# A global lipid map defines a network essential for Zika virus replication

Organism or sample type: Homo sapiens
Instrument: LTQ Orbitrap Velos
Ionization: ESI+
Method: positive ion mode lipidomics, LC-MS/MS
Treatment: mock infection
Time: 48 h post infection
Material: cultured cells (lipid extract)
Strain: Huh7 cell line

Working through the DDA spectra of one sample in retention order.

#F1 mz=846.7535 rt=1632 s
strong (>30%): 547.5066 [C36H67O3+] 549.5022 573.5146 575.5027 [C37H67O4+] 829.7336
medium (5-30%): 577.5363 601.5289 603.5415 811.7471
weak (<5%): 313.2626 521.4883 523.4984
Annotation: Ion C53H100NO6+, likely [M+NH4]+ of C53H96O6; structure open. Estimated probability 0.95.

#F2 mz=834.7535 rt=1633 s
strong (>30%): 535.4716 [C34H63O4+] 549.4874 [C35H65O4+] 561.4879 [C36H65O4+] 563.5033 [C36H67O4+] 575.5028 [C37H67O4+]
medium (5-30%): 95.0853 [C7H11+] 97.1009 [C7H13+] 109.1010 [C8H13+] 111.1166 [C8H15+] 121.1011 [C9H13+] 123.1168 [C9H15+] 135.1168 [C10H15+] 137.1325 [C10H17+] 149.1325 [C11H17+] 219.2107 [C16H27+] 237.2213 [C16H29O+] 251.2369 [C17H31O+] 265.2525 [C18H33O+] 537.4879 [C34H65O4+] 547.4722 [C35H63O4+] 589.5192 [C38H69O4+] 591.5350 [C38H71O4+]
weak (<5%): 93.0695 151.1483 163.1481 211.2058 225.2216 239.2367 247.2417 299.2583 311.2579 [C19H35O3+] 327.2894 339.2891 521.4573 [C33H61O4+] 577.5199 603.5353 [C39H71O4+]
Annotation: triacylglycerol; TG 49:2; C52H96O6; [M+NH4]+.

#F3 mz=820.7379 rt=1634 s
strong (>30%): 521.4565 [C33H61O4+] 523.4723 [C33H63O4+] 547.4724 [C35H63O4+] 549.4875 [C35H65O4+] 577.5195 [C37H69O4+]
medium (5-30%): 95.0853 [C7H11+] 97.1010 [C7H13+] 109.1011 [C8H13+] 121.1012 [C9H13+] 123.1167 [C9H15+] 135.1169 [C10H15+] 137.1326 [C10H17+] 149.1326 [C11H17+] 211.2056 [C14H27O+] 219.2107 [C16H27+] 237.2213 [C16H29O+] 239.2370 [C16H31O+] 265.2527 [C18H33O+] 285.2425 [C17H33O3+] 311.2581 [C19H35O3+] 313.2740 [C19H37O3+] 551.5045 [C35H67O4+] 575.5027 [C37H67O4+]
weak (<5%): 93.0697 107.0852 111.0801 [C7H11O+] 111.1167 [C8H15+] 151.1478 163.1475 191.1796 245.2275 247.2417 339.2896 519.4351
Annotation: Level 3: TG 48:2 | C51H94O6 | [M+NH4]+.

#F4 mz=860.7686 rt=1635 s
strong (>30%): 561.4880 [C36H65O4+] 575.5031 [C37H67O4+] 589.5194 [C38H69O4+]
medium (5-30%): 95.0853 [C7H11+] 97.1009 [C7H13+] 109.1011 [C8H13+] 111.1167 [C8H15+] 121.1012 [C9H13+] 123.1168 [C9H15+] 135.1169 [C10H15+] 137.1326 [C10H17+] 149.1326 [C11H17+] 219.2107 [C16H27+] 237.2215 [C16H29O+] 251.2371 [C17H31O+] 265.2525 [C18H33O+] 311.2582 [C19H35O3+] 339.2895 [C21H39O3+] 547.4727 [C35H63O4+] 563.5034 [C36H67O4+] 573.4868 [C37H65O4+] 601.5192 [C39H69O4+] 603.5344 [C39H71O4+]
weak (<5%): 93.0696 [C7H9+] 107.0853 [C8H11+] 111.0803 139.1122 151.1483 153.1277 163.1481 [C12H19+] 233.2265 [C17H29+] 247.2418 [C18H31+] 263.2366 325.2736 535.4720 617.5499
Annotation: Level 3: TG 51:3 | C54H98O6 | [M+NH4]+.

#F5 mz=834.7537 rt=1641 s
strong (>30%): 535.4720 [C34H63O4+] 549.4879 [C35H65O4+] 561.4880 [C36H65O4+] 563.5035 [C36H67O4+] 575.5031 [C37H67O4+]
medium (5-30%): 95.0853 [C7H11+] 97.1010 [C7H13+] 109.1011 [C8H13+] 111.1167 [C8H15+] 121.1011 [C9H13+] 123.1168 [C9H15+] 135.1169 [C10H15+] 137.1325 [C10H17+] 149.1326 [C11H17+] 219.2107 [C16H27+] 233.2262 [C17H29+] 237.2213 [C16H29O+] 239.2372 [C16H31O+] 251.2369 [C17H31O+] 265.2528 [C18H33O+] 299.2584 [C18H35O3+] 311.2581 [C19H35O3+] 313.2738 [C19H37O3+] 339.2899 [C21H39O3+] 523.4733 [C33H63O4+] 537.4878 [C34H65O4+] 547.4725 [C35H63O4+] 577.5184 [C37H69O4+] 589.5197 [C38H69O4+]
weak (<5%): 107.0854 [C8H11+] 111.0804 [C7H11O+] 151.1483 [C11H19+] 225.2222 325.2733 521.4556 591.5381
Annotation: Lipid: TG 49:2 (C52H96O6, [M+NH4]+).

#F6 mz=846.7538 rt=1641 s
strong (>30%): 523.4720 [C33H63O4+] 547.4722 [C35H63O4+] 573.4872 [C37H65O4+] 577.5188 [C37H69O4+]
medium (5-30%): 93.0697 [C7H9+] 95.0853 [C7H11+] 97.1010 [C7H13+] 107.0854 [C8H11+] 109.1011 [C8H13+] 121.1012 [C9H13+] 123.1167 [C9H15+] 135.1169 [C10H15+] 137.1325 [C10H17+] 149.1325 [C11H17+] 205.1953 [C15H25+] 239.2371 [C16H31O+] 265.2526 [C18H33O+] 271.2415 [C20H31+] 285.2425 [C17H33O3+] 313.2740 [C19H37O3+] 339.2888 [C21H39O3+] 549.4876 [C35H65O4+] 551.5035 [C35H67O4+] 575.5035 [C37H67O4+] 601.5180 [C39H69O4+]
weak (<5%): 111.1167 [C8H15+] 133.1012 [C10H13+] 151.1485 163.1483 [C12H19+] 211.2055 [C14H27O+] 217.1954 235.2059 [C16H27O+] 237.2220 247.2417 289.2525 [C20H33O+] 545.4562 [C35H61O4+]
Annotation: [M+NH4]+ of TG 50:3, C53H96O6 (rule-based lipid annotation).

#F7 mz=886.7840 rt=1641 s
strong (>30%): 95.0853 [C7H11+] 575.5032 [C37H67O4+] 587.5031 [C38H67O4+] 589.5193 [C38H69O4+] 601.5186 [C39H69O4+] 615.5347 [C40H71O4+]
medium (5-30%): 93.0697 [C7H9+] 97.1010 [C7H13+] 107.0854 [C8H11+] 109.1011 [C8H13+] 111.1167 [C8H15+] 121.1012 [C9H13+] 123.1168 [C9H15+] 135.1169 [C10H15+] 137.1326 [C10H17+] 149.1325 [C11H17+] 151.1481 [C11H19+] 163.1481 [C12H19+] 237.2213 [C16H29O+] 245.2266 [C18H29+] 247.2424 [C18H31+] 251.2370 [C17H31O+] 263.2369 [C18H31O+] 265.2524 [C18H33O+] 311.2580 [C19H35O3+] 339.2895 [C21H39O3+] 561.4875 [C36H65O4+] 563.5034 [C36H67O4+] 573.4880 [C37H65O4+] 603.5353 [C39H71O4+]
weak (<5%): 133.1013 [C10H13+] 139.1118 [C9H15O+] 161.1325 [C12H17+] 219.2106 [C16H27+] 325.2737 [C20H37O3+] 599.5045 [C39H67O4+]
Annotation: Lipid: TG 53:4 (C56H100O6, [M+NH4]+).

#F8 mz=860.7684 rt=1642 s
strong (>30%): 95.0852 [C7H11+] 121.1012 [C9H13+] 549.4871 [C35H65O4+] 561.4876 [C36H65O4+] 563.5035 [C36H67O4+] 575.5031 [C37H67O4+] 587.5028 [C38H67O4+] 589.5191 [C38H69O4+]
medium (5-30%): 97.1009 [C7H13+] 107.0853 [C8H11+] 109.1010 [C8H13+] 111.0804 [C7H11O+] 111.1166 [C8H15+] 123.1167 [C9H15+] 135.1169 [C10H15+] 137.1326 [C10H17+] 149.1325 [C11H17+] 219.2107 [C16H27+] 233.2259 [C17H29+] 237.2214 [C16H29O+] 239.2374 [C16H31O+] 247.2419 [C18H31+] 251.2370 [C17H31O+] 263.2379 265.2526 [C18H33O+] 311.2583 [C19H35O3+] 313.2735 [C19H37O3+] 325.2736 [C20H37O3+] 339.2891 [C21H39O3+] 535.4706 [C34H63O4+] 547.4724 [C35H63O4+] 573.4869 [C37H65O4+] 577.5183 [C37H69O4+] 601.5186 [C39H69O4+] 603.5343 [C39H71O4+] 615.5352 [C40H71O4+]
Annotation: Level 3: TG 51:3 | C54H98O6 | [M+NH4]+.

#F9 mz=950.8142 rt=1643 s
strong (>30%): 95.0853 [C7H11+] 109.1011 [C8H13+] 121.1012 [C9H13+] 135.1169 [C10H15+] 575.5032 [C37H67O4+] 651.5345 [C43H71O4+] 679.5659 [C45H75O4+]
medium (5-30%): 91.0539 [C7H7+] 93.0696 [C7H9+] 97.1010 [C7H13+] 105.0697 [C8H9+] 107.0854 [C8H11+] 111.1167 [C8H15+] 117.0699 [C9H9+] 119.0854 [C9H11+] 123.1168 [C9H15+] 131.0856 [C10H11+] 133.1012 [C10H13+] 137.1326 [C10H17+] 145.1013 [C11H13+] 149.1325 [C11H17+] 159.1168 [C12H15+] 161.1326 [C12H17+] 163.1481 [C12H19+] 173.1324 [C13H17+] 237.2212 [C16H29O+] 243.2107 [C18H27+] 265.2523 [C18H33O+] 311.2582 [C19H35O3+] 339.2894 [C21H39O3+] 341.2837 [C24H37O+] 547.4719 [C35H63O4+] 549.4878 [C35H65O4+] 601.5189 [C39H69O4+] 603.5352 [C39H71O4+] 653.5515 [C43H73O4+]
Annotation: triacylglycerol; TG 58:7; C61H104O6; [M+NH4]+.

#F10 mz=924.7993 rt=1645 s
strong (>30%): 95.0853 [C7H11+] 97.1010 [C7H13+] 105.0698 [C8H9+] 107.0854 [C8H11+] 109.1011 [C8H13+] 119.0855 [C9H11+] 121.1012 [C9H13+] 123.1167 [C9H15+] 131.0855 [C10H11+] 135.1169 [C10H15+] 149.1326 [C11H17+] 203.1795 [C15H23+] 265.2526 [C18H33O+] 311.2583 [C19H35O3+] 339.2894 [C21H39O3+] 549.4875 [C35H65O4+] 575.5037 [C37H67O4+] 601.5187 [C39H69O4+] 603.5348 [C39H71O4+] 625.5184 [C41H69O4+] 627.5342 [C41H71O4+] 651.5344 [C43H71O4+] 653.5513 [C43H73O4+]
medium (5-30%): 91.0540 [C7H7+] 93.0697 [C7H9+] 117.0699 [C9H9+] 133.1012 [C10H13+] 137.1325 [C10H17+] 145.1012 [C11H13+] 147.1170 [C11H15+] 159.1168 [C12H15+] 163.1481 [C12H19+] 173.1325 [C13H17+] 237.2214 [C16H29O+] 313.2745 [C19H37O3+] 577.5179 [C37H69O4+]
Annotation: Lipid: TG 56:6 (C59H102O6, [M+NH4]+).

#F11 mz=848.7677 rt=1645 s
strong (>30%): 549.4868 [C35H65O4+] 575.5027 [C37H67O4+] 577.5181 [C37H69O4+]
medium (5-30%): 95.0852 [C7H11+] 97.1010 [C7H13+] 109.1010 [C8H13+] 121.1012 [C9H13+] 123.1168 [C9H15+] 135.1165 [C10H15+] 237.2209 [C16H29O+] 265.2524 [C18H33O+] 603.5338 [C39H71O4+]
weak (<5%): 111.1166 [C8H15+] 137.1328 149.1321 151.1478 163.1480 165.1637 211.2056 [C14H27O+] 219.2108 239.2363 [C16H31O+] 247.2430 339.2892 521.4558
Annotation: Lipid: TG 50:2 (C53H98O6, [M+NH4]+).

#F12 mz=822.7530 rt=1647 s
strong (>30%): 523.4720 [C33H63O4+] 549.4872 [C35H65O4+] 577.5184 [C37H69O4+]
medium (5-30%): 95.0852 [C7H11+] 109.1010 [C8H13+] 123.1167 [C9H15+] 211.2056 [C14H27O+] 239.2370 [C16H31O+] 265.2523 [C18H33O+] 551.5033 [C35H67O4+]
weak (<5%): 97.1009 [C7H13+] 111.1166 121.1010 135.1168 137.1323 151.1479 237.2212 [C16H29O+] 247.2417 313.2738 521.4556
Annotation: Level 3: TG 48:1 | C51H96O6 | [M+NH4]+.

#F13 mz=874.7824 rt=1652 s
strong (>30%): 575.5051 [C37H67O4+] 603.5165
medium (5-30%): 577.5029 601.5378 [C36H73O6+] 857.7334
weak (<5%): 549.4814
Annotation: Ion formula probably C55H104NO6+.

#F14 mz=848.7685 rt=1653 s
strong (>30%): 549.4875 [C35H65O4+] 575.5034 [C37H67O4+] 577.5188 [C37H69O4+]
medium (5-30%): 95.0853 [C7H11+] 97.1009 [C7H13+] 109.1011 [C8H13+] 111.1167 [C8H15+] 121.1011 [C9H13+] 123.1168 [C9H15+] 135.1169 [C10H15+] 137.1326 [C10H17+] 149.1325 [C11H17+] 219.2109 [C16H27+] 237.2213 [C16H29O+] 239.2371 [C16H31O+] 265.2527 [C18H33O+] 313.2740 [C19H37O3+] 339.2892 [C21H39O3+] 551.5029 [C35H67O4+] 603.5337 [C39H71O4+]
weak (<5%): 93.0695 107.0854 111.0807 151.1483 163.1482 211.2058 247.2422 [C18H31+] 547.4732 [C35H63O4+]
Annotation: Lipid: TG 50:2 (C53H98O6, [M+NH4]+).

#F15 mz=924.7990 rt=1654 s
strong (>30%): 577.5189 [C37H69O4+]
medium (5-30%): 91.0540 [C7H7+] 93.0696 [C7H9+] 95.0853 [C7H11+] 97.1010 [C7H13+] 105.0697 [C8H9+] 107.0854 [C8H11+] 109.1011 [C8H13+] 111.1166 [C8H15+] 117.0699 [C9H9+] 119.0854 [C9H11+] 121.1012 [C9H13+] 123.1167 [C9H15+] 131.0856 [C10H11+] 133.1012 [C10H13+] 135.1168 [C10H15+] 137.1325 [C10H17+] 145.1012 [C11H13+] 149.1324 [C11H17+] 203.1795 [C15H23+] 239.2371 [C16H31O+] 247.2421 [C18H31+] 265.2526 [C18H33O+] 295.2419 [C22H31+] 313.2746 [C19H37O3+] 339.2900 [C21H39O3+] 551.5039 [C35H67O4+] 575.5038 [C37H67O4+] 601.5200 [C39H69O4+] 603.5339 [C39H71O4+] 625.5186 [C41H69O4+] 651.5346 [C43H71O4+] 653.5521 [C43H73O4+]
weak (<5%): 147.1171 [C11H15+] 159.1167 [C12H15+] 171.1170 [C13H15+]
Annotation: Level 3: TG 56:6 | C59H102O6 | [M+NH4]+.

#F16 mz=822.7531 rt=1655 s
strong (>30%): 549.4869 [C35H65O4+] 551.5029 [C35H67O4+]
medium (5-30%): 95.0852 [C7H11+] 97.1009 [C7H13+] 109.1010 [C8H13+] 121.1010 [C9H13+] 123.1168 [C9H15+] 237.2212 [C16H29O+] 239.2366 [C16H31O+] 313.2735 [C19H37O3+] 523.4718 [C33H63O4+] 577.5182 [C37H69O4+]
weak (<5%): 111.1166 135.1166 [C10H15+] 137.1324 [C10H17+] 149.1322 211.2053 219.2106 [C16H27+] 265.2521 521.4555 [C33H61O4+]
Annotation: Lipid: TG 48:1 (C51H96O6, [M+NH4]+).

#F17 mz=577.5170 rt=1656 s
strong (>30%): 95.0853 [C7H11+] 109.1010 [C8H13+] 577.5179 [C37H69O4+ precursor]
medium (5-30%): 93.0696 [C7H9+] 97.1009 [C7H13+] 107.0853 [C8H11+] 111.1166 [C8H15+] 121.1011 [C9H13+] 123.1168 [C9H15+] 135.1168 [C10H15+] 137.1324 [C10H17+] 149.1324 [C11H17+] 151.1480 [C11H19+] 163.1481 [C12H19+] 239.2370 [C16H31O+] 247.2419 [C18H31+] 265.2525 [C18H33O+]
weak (<5%): 96.0886 98.1042 99.0802 [C6H11O+] 110.1043 111.0804 [C7H11O+] 122.1044 125.0962 125.1323 [C9H17+] 136.1200 139.1118 [C9H15O+] 153.1272 [C10H17O+] 165.1636 [C12H21+] 177.1634 191.1787 219.2108 [C16H27+] 221.2263 [C16H29+] 237.2213 [C16H29O+] 266.2560 313.2740
Annotation: Composition C37H69O4+; not identified further. Likely class: Glycerolipids. Estimated probability 1.00. Co-elutes with F14, which gives this ion as a fragment: possibly formed in the source.

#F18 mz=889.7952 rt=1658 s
strong (>30%): 589.5103 590.5114 [C37H68NO4+] 604.5275 [C38H70NO4+] 872.7491
medium (5-30%): 563.4887 564.5214 575.5779 [C39H75O2+] 576.5142 591.5331 [C38H71O4+] 592.5532 601.4935 602.5164 [C38H68NO4+] 603.5275 617.5914 618.5588 [C40H74O4+•] 630.5795 [C41H76NO3+] 854.8501
weak (<5%): 561.5264 562.5425 565.5833 566.5500 578.4501 579.5428 580.5942
Annotation: Composition C55H105N2O6+; not identified further. Another ion of the same compound would help confirm this. Estimated probability 0.95.
